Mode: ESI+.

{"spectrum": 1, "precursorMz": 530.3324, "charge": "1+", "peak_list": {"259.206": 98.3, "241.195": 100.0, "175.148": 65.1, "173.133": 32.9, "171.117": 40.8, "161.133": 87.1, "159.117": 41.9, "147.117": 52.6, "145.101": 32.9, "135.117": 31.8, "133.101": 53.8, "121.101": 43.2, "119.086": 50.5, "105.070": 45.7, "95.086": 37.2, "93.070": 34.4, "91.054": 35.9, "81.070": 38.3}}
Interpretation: C27H48NO9+; most likely C27H44O9 as [M+NH4]+. No structure assigned. Observed at 9.7 min.
Peak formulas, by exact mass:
- 81.070 C6H9+
- 91.054 C7H7+
- 93.070 C7H9+
- 95.086 C7H11+
- 105.070 C8H9+
- 119.086 C9H11+
- 121.101 C9H13+
- 135.117 C10H15+
- 145.101 C11H13+
- 147.117 C11H15+
- 159.117 C12H15+
- 161.133 C12H17+
- 171.117 C13H15+
- 173.133 C13H17+
- 175.148 C13H19+
- 241.195 C18H25+
- 259.206 C18H27O+

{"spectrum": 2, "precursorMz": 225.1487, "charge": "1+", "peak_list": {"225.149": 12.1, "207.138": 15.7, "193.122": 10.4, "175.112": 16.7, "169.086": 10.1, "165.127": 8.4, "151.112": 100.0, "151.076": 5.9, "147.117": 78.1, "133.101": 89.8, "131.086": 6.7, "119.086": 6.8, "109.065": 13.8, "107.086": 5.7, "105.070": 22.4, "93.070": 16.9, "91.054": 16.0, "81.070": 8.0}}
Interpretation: C13H21O3+; most likely C13H20O3 as [M+H]+. No structure assigned. Observed at 9.8 min.
Structure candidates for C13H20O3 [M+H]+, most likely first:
- Methyl jasmonate, CCC=CCC1C(=O)CCC1CC(=O)OC: 22%
- none of these: 78%
Peak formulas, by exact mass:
- 81.070 C6H9+ (loss of C7H12O3)
- 91.054 C7H7+ (loss of C6H14O3)
- 93.070 C7H9+ (loss of C6H12O3)
- 105.070 C8H9+ (loss of C5H12O3)
- 107.086 C8H11+ (loss of C5H10O3)
- 109.065 C7H9O+ (loss of C6H12O2)
- 119.086 C9H11+ (loss of C4H10O3)
- 131.086 C10H11+ (loss of C3H10O3)
- 147.117 C11H15+ (loss of C2H6O3)
- 151.076 C9H11O2+ (loss of C4H10O)
- 151.112 C10H15O+ (loss of C3H6O2)
- 165.127 C11H17O+ (loss of C2H4O2)
- 169.086 C9H13O3+ (loss of C4H8)
- 175.112 C12H15O+ (loss of CH6O2)
- 193.122 C12H17O2+ (loss of CH4O)
- 207.138 C13H19O2+ (loss of H2O)
- 225.149 C13H21O3+ precursor

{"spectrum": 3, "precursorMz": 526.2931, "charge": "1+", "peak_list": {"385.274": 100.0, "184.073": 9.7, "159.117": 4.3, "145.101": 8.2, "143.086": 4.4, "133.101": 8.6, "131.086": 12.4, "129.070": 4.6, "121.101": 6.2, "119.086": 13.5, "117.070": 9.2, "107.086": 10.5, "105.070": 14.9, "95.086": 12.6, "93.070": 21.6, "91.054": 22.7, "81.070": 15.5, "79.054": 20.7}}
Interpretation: The ion is C27H45NO7P+. Observed at 9.8 min.
Peak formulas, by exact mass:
- 79.054 C6H7+
- 81.070 C6H9+
- 91.054 C7H7+
- 93.070 C7H9+
- 95.086 C7H11+
- 105.070 C8H9+
- 107.086 C8H11+
- 117.070 C9H9+
- 119.086 C9H11+
- 121.101 C9H13+
- 129.070 C10H9+
- 131.086 C10H11+
- 143.086 C11H11+
- 145.101 C11H13+
- 159.117 C12H15+
- 184.073 C5H15NO4P+
- 385.274 C25H37O3+ (loss of C2H8NO4P)

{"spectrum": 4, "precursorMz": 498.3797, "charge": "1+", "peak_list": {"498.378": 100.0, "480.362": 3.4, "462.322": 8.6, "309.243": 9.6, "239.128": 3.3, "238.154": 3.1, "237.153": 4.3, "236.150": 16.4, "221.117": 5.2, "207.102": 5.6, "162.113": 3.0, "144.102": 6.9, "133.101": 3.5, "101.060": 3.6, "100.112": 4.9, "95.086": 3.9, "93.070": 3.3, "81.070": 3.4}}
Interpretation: LDGTS 18:2, C28H51NO6, [M+H]+; lyso-DGTS or lyso-DGTA betaine lipid by its class-specific fragments. The chain is known only by its carbons and double bonds. Observed at 9.8 min.
Peak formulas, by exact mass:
- 81.070 C6H9+
- 93.070 C7H9+
- 95.086 C7H11+
- 100.112 C6H14N+
- 101.060 C5H9O2+
- 144.102 C7H14NO2+
- 162.113 C7H16NO3+
- 207.102 C12H15O3+
- 221.117 C13H17O3+
- 236.150 C10H22NO5+
- 239.128 C13H19O4+
- 309.243 C19H33O3+ (loss of C9H19NO3)
- 498.378 C28H52NO6+ precursor

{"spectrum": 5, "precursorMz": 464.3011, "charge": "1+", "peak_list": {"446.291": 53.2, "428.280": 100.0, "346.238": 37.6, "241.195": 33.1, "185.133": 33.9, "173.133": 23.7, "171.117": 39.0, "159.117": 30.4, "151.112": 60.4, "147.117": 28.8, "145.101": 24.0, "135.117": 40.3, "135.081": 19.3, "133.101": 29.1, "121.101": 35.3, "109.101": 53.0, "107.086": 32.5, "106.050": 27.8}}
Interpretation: The ion is C26H42NO6+. Observed at 9.8 min.
Peak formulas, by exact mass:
- 106.050 C3H8NO3+
- 107.086 C8H11+
- 109.101 C8H13+
- 121.101 C9H13+
- 135.081 C9H11O+
- 135.117 C10H15+
- 145.101 C11H13+
- 147.117 C11H15+
- 151.112 C10H15O+
- 159.117 C12H15+
- 171.117 C13H15+
- 173.133 C13H17+
- 185.133 C14H17+
- 241.195 C18H25+
- 346.238 C21H32NO3+ (loss of C5H10O3)
- 428.280 C26H38NO4+ (loss of 2 H2O)
- 446.291 C26H40NO5+ (loss of H2O)

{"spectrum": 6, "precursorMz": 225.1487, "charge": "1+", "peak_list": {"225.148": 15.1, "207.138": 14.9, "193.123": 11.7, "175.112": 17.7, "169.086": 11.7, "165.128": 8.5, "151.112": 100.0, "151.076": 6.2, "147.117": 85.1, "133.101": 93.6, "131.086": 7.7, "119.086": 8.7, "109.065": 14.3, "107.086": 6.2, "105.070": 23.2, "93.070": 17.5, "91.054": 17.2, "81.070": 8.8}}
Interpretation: The ion is C13H21O3+. Observed at 9.9 min.
Peak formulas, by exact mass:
- 81.070 C6H9+ (loss of C7H12O3)
- 91.054 C7H7+ (loss of C6H14O3)
- 93.070 C7H9+ (loss of C6H12O3)
- 105.070 C8H9+ (loss of C5H12O3)
- 107.086 C8H11+ (loss of C5H10O3)
- 109.065 C7H9O+ (loss of C6H12O2)
- 119.086 C9H11+ (loss of C4H10O3)
- 131.086 C10H11+ (loss of C3H10O3)
- 147.117 C11H15+ (loss of C2H6O3)
- 151.076 C9H11O2+ (loss of C4H10O)
- 151.112 C10H15O+ (loss of C3H6O2)
- 165.128 C11H17O+ (loss of C2H4O2)
- 169.086 C9H13O3+ (loss of C4H8)
- 175.112 C12H15O+ (loss of CH6O2)
- 193.123 C12H17O2+ (loss of CH4O)
- 207.138 C13H19O2+ (loss of H2O)
- 225.148 C13H21O3+ precursor

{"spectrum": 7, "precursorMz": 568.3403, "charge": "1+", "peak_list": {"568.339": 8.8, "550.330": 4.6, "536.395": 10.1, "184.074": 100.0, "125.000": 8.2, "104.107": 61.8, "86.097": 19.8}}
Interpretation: [M+H]+ of LPC 22:6, C30H50NO7P (rule-based lipid annotation). Double-bond position and branching are not determined. Observed at 9.9 min.
Peak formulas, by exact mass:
- 86.097 C5H12N+
- 104.107 C5H14NO+
- 125.000 C2H6O4P+
- 184.074 C5H15NO4P+
- 550.330 C30H49NO6P+ (loss of H2O)
- 568.339 C30H51NO7P+ precursor

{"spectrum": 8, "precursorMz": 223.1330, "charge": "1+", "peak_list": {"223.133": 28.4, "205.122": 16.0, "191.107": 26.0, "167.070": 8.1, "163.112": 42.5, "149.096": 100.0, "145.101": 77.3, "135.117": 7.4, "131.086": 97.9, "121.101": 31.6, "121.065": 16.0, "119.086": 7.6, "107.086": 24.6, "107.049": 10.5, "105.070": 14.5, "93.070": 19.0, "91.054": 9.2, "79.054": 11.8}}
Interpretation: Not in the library, but it fragments like Methyl jasmonate (CCC=CCC1C(=O)CCC1CC(=O)OC) offset by -2.0157 = -H2. Formula C13H18O3, [M+H]+. Reads as two fewer hydrogens (one more ring or double bond). The link is tentative. Observed at 9.9 min.
Peak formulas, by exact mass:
- 79.054 C6H7+ (loss of C7H12O3)
- 91.054 C7H7+ (loss of C6H12O3)
- 93.070 C7H9+ (loss of C6H10O3)
- 105.070 C8H9+ (loss of C5H10O3)
- 107.049 C7H7O+ (loss of C6H12O2)
- 107.086 C8H11+ (loss of C5H8O3)
- 119.086 C9H11+ (loss of C4H8O3)
- 121.065 C8H9O+ (loss of C5H10O2)
- 121.101 C9H13+ (loss of C4H6O3)
- 131.086 C10H11+ (loss of C3H8O3)
- 145.101 C11H13+ (loss of C2H6O3)
- 149.096 C10H13O+ (loss of C3H6O2)
- 163.112 C11H15O+ (loss of C2H4O2)
- 167.070 C9H11O3+ (loss of C4H8)
- 191.107 C12H15O2+ (loss of CH4O)
- 205.122 C13H17O2+ (loss of H2O)
- 223.133 C13H19O3+ precursor

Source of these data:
Source given for the study: Ocean Environmental Samples
MS platform: Q Exactive
Setting: ocean, CCE P2107 cruise
Method: Q Exactive
Study: 220420 CCEP2107JA EnvMetabOrbi
Tags: Ocean
